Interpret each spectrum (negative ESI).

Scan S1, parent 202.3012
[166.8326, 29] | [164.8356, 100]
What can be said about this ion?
Not annotated. Elutes at 9.5 min. Energy setting: 35.

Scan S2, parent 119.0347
[119.0347, 100] (precursor) | [101.0242, 2] (C4H5O3- loss of H2O) | [75.0085, 49] (C2H3O3- loss of C2H4O) | [73.0293, 6] (C3H5O2- loss of CH2O2) | [72.9929, 5] (C2HO3- loss of C2H6O) |
[61.9882, 2] | [59.0136, 26] (C2H3O2- loss of C2H4O2) | [57.0344, 2] | [56.9980, 9] (C2HO2- loss of C2H6O2) | [44.9981, 3] (CHO2- loss of C3H6O2) |
[43.0189, 3] (C2H3O- loss of C2H4O3)
What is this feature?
Composition C4H7O4-; not identified further. Class: Organooxygen compounds. Estimated probability 1.00. Elutes at 9.5 min. Energy setting: 35.

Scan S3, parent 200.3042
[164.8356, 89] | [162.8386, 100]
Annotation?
Unassigned. Elutes at 9.5 min. Energy setting: 35.

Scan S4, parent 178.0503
[178.0504, 52] (precursor) | [135.0641, 7] | [134.0608, 100] (C8H8NO- loss of CO2) | [56.0141, 4] (C2H2NO-)
Annotation?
Composition C9H8NO3-; not identified further. Estimated probability 1.00. Elutes at 9.5 min. Energy setting: 35.

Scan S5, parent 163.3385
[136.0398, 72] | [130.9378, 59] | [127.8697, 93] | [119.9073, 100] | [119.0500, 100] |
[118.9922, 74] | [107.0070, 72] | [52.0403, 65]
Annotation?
Not annotated. Elutes at 9.5 min. Energy setting: 35.

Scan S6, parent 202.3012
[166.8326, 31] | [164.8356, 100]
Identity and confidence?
Unassigned. Elutes at 9.6 min. Energy setting: 35.

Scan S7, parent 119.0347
[119.0347, 100] (precursor) | [101.0241, 4] (C4H5O3- loss of H2O) | [75.0085, 70] (C2H3O3- loss of C2H4O) | [73.0293, 8] (C3H5O2- loss of CH2O2) | [72.9929, 8] (C2HO3- loss of C2H6O) |
[61.9882, 3] | [59.0137, 35] (C2H3O2- loss of C2H4O2) | [57.0344, 3] | [56.9980, 15] (C2HO2- loss of C2H6O2) | [44.9981, 5] (CHO2- loss of C3H6O2) |
[43.0189, 6] (C2H3O- loss of C2H4O3)
Which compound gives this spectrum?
Composition C4H7O4-; not identified further. Class: Organooxygen compounds. Estimated probability 1.00. Elutes at 9.6 min. Energy setting: 35.

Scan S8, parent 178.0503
[178.0505, 54] (precursor) | [135.0640, 7] | [134.0608, 100] (C8H8NO- loss of CO2) | [132.0450, 3] | [77.0394, 3] |
[56.0142, 3]
Identity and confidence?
Composition C9H8NO3-; not identified further. Estimated probability 1.00. Elutes at 9.6 min. Energy setting: 35.

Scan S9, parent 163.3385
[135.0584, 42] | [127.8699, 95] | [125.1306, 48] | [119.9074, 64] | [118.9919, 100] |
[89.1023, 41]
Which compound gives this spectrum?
No confident match or formula. Elutes at 9.6 min. Energy setting: 35.

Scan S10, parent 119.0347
[119.0347, 100] (precursor) | [101.0241, 3] (C4H5O3- loss of H2O) | [75.0085, 51] (C2H3O3- loss of C2H4O) | [73.0293, 6] (C3H5O2- loss of CH2O2) | [72.9929, 5] (C2HO3- loss of C2H6O) |
[61.9882, 2] | [59.0137, 26] (C2H3O2- loss of C2H4O2) | [56.9980, 9] (C2HO2- loss of C2H6O2) | [44.9981, 3] (CHO2- loss of C3H6O2) | [43.0189, 4] (C2H3O- loss of C2H4O3)
Best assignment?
Composition C4H7O4-; not identified further. Class: Organooxygen compounds. Estimated probability 1.00. Elutes at 9.6 min. Energy setting: 35.

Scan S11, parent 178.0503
[178.0504, 47] (precursor) | [135.0640, 7] | [134.0608, 100] (C8H8NO- loss of CO2) | [77.0394, 4] (C6H5-)
Which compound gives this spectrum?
Composition C9H8NO3-; not identified further. Estimated probability 1.00. Elutes at 9.6 min. Energy setting: 35.

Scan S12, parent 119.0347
[119.0347, 100] (precursor) | [101.0241, 3] (C4H5O3- loss of H2O) | [75.0085, 50] (C2H3O3- loss of C2H4O) | [73.0293, 6] (C3H5O2- loss of CH2O2) | [72.9929, 4] (C2HO3- loss of C2H6O) |
[61.9882, 3] | [59.0137, 26] (C2H3O2- loss of C2H4O2) | [56.9980, 9] (C2HO2- loss of C2H6O2) | [47.0138, 2] | [44.9982, 3] (CHO2- loss of C3H6O2) |
[43.0189, 4] (C2H3O- loss of C2H4O3)
Identity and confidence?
Composition C4H7O4-; not identified further. Class: Organooxygen compounds. Estimated probability 1.00. Elutes at 9.6 min. Energy setting: 35.

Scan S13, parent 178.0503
[178.0504, 51] (precursor) | [135.0640, 6] | [134.0608, 100] (C8H8NO- loss of CO2) | [77.0393, 4] | [56.0141, 4] (C2H2NO-)
What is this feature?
Composition C9H8NO3-; not identified further. Estimated probability 1.00. Elutes at 9.6 min. Energy setting: 35.

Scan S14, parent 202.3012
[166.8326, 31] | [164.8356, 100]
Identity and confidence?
Unknown. Elutes at 9.6 min. Energy setting: 35.

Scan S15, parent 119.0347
[119.0347, 100] (precursor) | [101.0242, 2] (C4H5O3- loss of H2O) | [75.0085, 52] (C2H3O3- loss of C2H4O) | [73.0293, 6] (C3H5O2- loss of CH2O2) | [72.9929, 5] (C2HO3- loss of C2H6O) |
[61.9882, 3] | [59.0137, 26] (C2H3O2- loss of C2H4O2) | [57.0345, 2] | [56.9980, 10] (C2HO2- loss of C2H6O2) | [44.9981, 3] (CHO2- loss of C3H6O2) |
[43.0189, 4] (C2H3O- loss of C2H4O3)
Annotation?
Composition C4H7O4-; not identified further. Class: Organooxygen compounds. Estimated probability 1.00. Elutes at 9.6 min. Energy setting: 35.

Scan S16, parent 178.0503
[178.0504, 52] (precursor) | [135.0638, 7] | [134.0608, 100] (C8H8NO- loss of CO2)
Best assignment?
Composition C9H8NO3-; not identified further. Estimated probability 1.00. Elutes at 9.6 min. Energy setting: 35.

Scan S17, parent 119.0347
[119.0347, 100] (precursor) | [101.0241, 2] (C4H5O3- loss of H2O) | [75.0085, 51] (C2H3O3- loss of C2H4O) | [73.0293, 6] (C3H5O2- loss of CH2O2) | [72.9929, 6] (C2HO3- loss of C2H6O) |
[61.9881, 3] | [59.0137, 24] (C2H3O2- loss of C2H4O2) | [57.0345, 2] | [56.9980, 8] (C2HO2- loss of C2H6O2) | [44.9982, 3] (CHO2- loss of C3H6O2) |
[43.0189, 4] (C2H3O- loss of C2H4O3)
Identity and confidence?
Composition C4H7O4-; not identified further. Class: Organooxygen compounds. Estimated probability 1.00. Elutes at 9.6 min. Energy setting: 35.

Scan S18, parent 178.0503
[178.0504, 57] (precursor) | [135.0641, 6] | [134.0608, 100] (C8H8NO- loss of CO2) | [77.0395, 4] | [56.0140, 4]
What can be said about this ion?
Composition C9H8NO3-; not identified further. Estimated probability 1.00. Elutes at 9.6 min. Energy setting: 35.

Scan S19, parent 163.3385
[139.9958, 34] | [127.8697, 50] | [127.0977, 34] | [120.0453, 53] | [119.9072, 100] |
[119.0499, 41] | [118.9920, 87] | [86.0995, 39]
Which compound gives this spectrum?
No annotation. Elutes at 9.6 min. Energy setting: 35.

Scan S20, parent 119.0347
[119.0347, 100] (precursor) | [101.0241, 3] (C4H5O3- loss of H2O) | [75.0085, 57] (C2H3O3- loss of C2H4O) | [73.0293, 5] (C3H5O2- loss of CH2O2) | [72.9929, 6] (C2HO3- loss of C2H6O) |
[61.9882, 2] | [59.0137, 28] (C2H3O2- loss of C2H4O2) | [56.9981, 11] (C2HO2- loss of C2H6O2) | [44.9981, 3] (CHO2- loss of C3H6O2) | [43.0189, 4] (C2H3O- loss of C2H4O3)
Best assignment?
Composition C4H7O4-; not identified further. Class: Organooxygen compounds. Estimated probability 1.00. Elutes at 9.6 min. Energy setting: 35.

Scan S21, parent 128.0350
[128.0350, 100] (precursor) | [101.0241, 2] (C4H5O3- loss of HCN) | [85.0292, 10] (C4H5O2- loss of HNCO) | [84.0452, 2] (C4H6NO- loss of CO2) | [82.0295, 1] (C4H4NO- loss of CH2O2) |
[57.0344, 1] (C3H5O- loss of C2HNO2) | [55.0188, 2] (C3H3O- loss of C2H3NO2) | [44.9981, 1] (CHO2- loss of C4H5NO) | [41.0032, 2] (C2HO- loss of C3H5NO2)
What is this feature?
Composition C5H6NO3-; not identified further. Estimated probability 1.00. Elutes at 9.6 min. Energy setting: 35.

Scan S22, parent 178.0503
[178.0504, 48] (precursor) | [135.0641, 8] | [134.0608, 100] (C8H8NO- loss of CO2) | [77.0394, 3] | [56.0140, 4]
What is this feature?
Composition C9H8NO3-; not identified further. Estimated probability 1.00. Elutes at 9.6 min. Energy setting: 35.

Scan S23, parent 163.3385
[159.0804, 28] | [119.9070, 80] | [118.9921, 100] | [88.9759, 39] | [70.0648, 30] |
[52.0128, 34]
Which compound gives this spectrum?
No annotation. Elutes at 9.6 min. Energy setting: 35.

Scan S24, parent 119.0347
[119.0347, 100] (precursor) | [101.0240, 3] (C4H5O3- loss of H2O) | [75.0085, 50] (C2H3O3- loss of C2H4O) | [73.0292, 5] (C3H5O2- loss of CH2O2) | [72.9929, 5] (C2HO3- loss of C2H6O) |
[61.9881, 3] | [59.0137, 27] (C2H3O2- loss of C2H4O2) | [56.9980, 9] (C2HO2- loss of C2H6O2) | [47.0137, 2] | [44.9981, 3] (CHO2- loss of C3H6O2) |
[43.0189, 4] (C2H3O- loss of C2H4O3)
Identity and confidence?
Composition C4H7O4-; not identified further. Class: Organooxygen compounds. Estimated probability 1.00. Elutes at 9.7 min. Energy setting: 35.

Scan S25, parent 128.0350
[128.0350, 100] (precursor) | [101.0241, 2] (C4H5O3- loss of HCN) | [85.0292, 11] (C4H5O2- loss of HNCO) | [84.0453, 2] (C4H6NO- loss of CO2) | [82.0297, 1] (C4H4NO- loss of CH2O2) |
[57.0599, 1] | [57.0345, 1] (C3H5O- loss of C2HNO2) | [55.0188, 2] (C3H3O- loss of C2H3NO2) | [44.9981, 1] (CHO2- loss of C4H5NO) | [41.9985, 1] (CNO- loss of C4H6O2) |
[41.0033, 1] (C2HO- loss of C3H5NO2)
Identity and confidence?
Composition C5H6NO3-; not identified further. Estimated probability 1.00. Elutes at 9.7 min. Energy setting: 35.

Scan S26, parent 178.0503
[178.0504, 54] (precursor) | [135.0640, 7] | [134.0608, 100] (C8H8NO- loss of CO2) | [77.0394, 4] | [56.0141, 4] (C2H2NO-)
Best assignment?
Composition C9H8NO3-; not identified further. Estimated probability 1.00. Elutes at 9.7 min. Energy setting: 35.

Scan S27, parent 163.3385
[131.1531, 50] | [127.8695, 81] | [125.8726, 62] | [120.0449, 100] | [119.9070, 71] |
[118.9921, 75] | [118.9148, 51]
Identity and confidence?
Unknown. Elutes at 9.7 min. Energy setting: 35.

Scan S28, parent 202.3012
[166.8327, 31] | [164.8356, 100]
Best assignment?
No annotation. Elutes at 9.7 min. Energy setting: 35.

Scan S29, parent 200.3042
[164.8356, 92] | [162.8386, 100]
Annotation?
Unassigned. Elutes at 9.7 min. Energy setting: 35.

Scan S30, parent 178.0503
[178.0502, 53] (precursor) | [135.0640, 8] | [134.0607, 100] (C8H8NO- loss of CO2) | [132.0450, 4] | [77.0394, 3]
What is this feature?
Composition C9H8NO3-; not identified further. Estimated probability 1.00. Elutes at 9.7 min. Energy setting: 35.

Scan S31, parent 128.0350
[128.0350, 100] (precursor) | [101.0241, 3] (C4H5O3- loss of HCN) | [85.0292, 10] (C4H5O2- loss of HNCO) | [84.0451, 2] (C4H6NO- loss of CO2) | [82.0296, 1] (C4H4NO- loss of CH2O2) |
[57.0345, 1] (C3H5O- loss of C2HNO2) | [55.0187, 2] (C3H3O- loss of C2H3NO2) | [41.9985, 1] (CNO- loss of C4H6O2) | [41.0033, 1] (C2HO- loss of C3H5NO2)
Annotation?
Composition C5H6NO3-; not identified further. Estimated probability 1.00. Elutes at 9.7 min. Energy setting: 35.

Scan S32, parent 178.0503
[178.0503, 48] (precursor) | [135.0641, 7] | [134.0607, 100] (C8H8NO- loss of CO2)
Annotation?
Composition C9H8NO3-; not identified further. Estimated probability 1.00. Elutes at 9.7 min. Energy setting: 35.

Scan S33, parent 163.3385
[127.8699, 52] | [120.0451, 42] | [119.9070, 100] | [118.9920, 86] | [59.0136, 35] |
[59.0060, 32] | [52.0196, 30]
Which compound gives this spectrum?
Unknown. Elutes at 9.7 min. Energy setting: 35.

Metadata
Acquired on: Thermo Orbitrap Exploris 480
Sample: run type: pooled QC; sample source: Solvent Mixture; material: Urine; chromatography: Reversed phase; ACQUITY UPLC HSS C18 (100 x 2.1mm,1.8um)
Project: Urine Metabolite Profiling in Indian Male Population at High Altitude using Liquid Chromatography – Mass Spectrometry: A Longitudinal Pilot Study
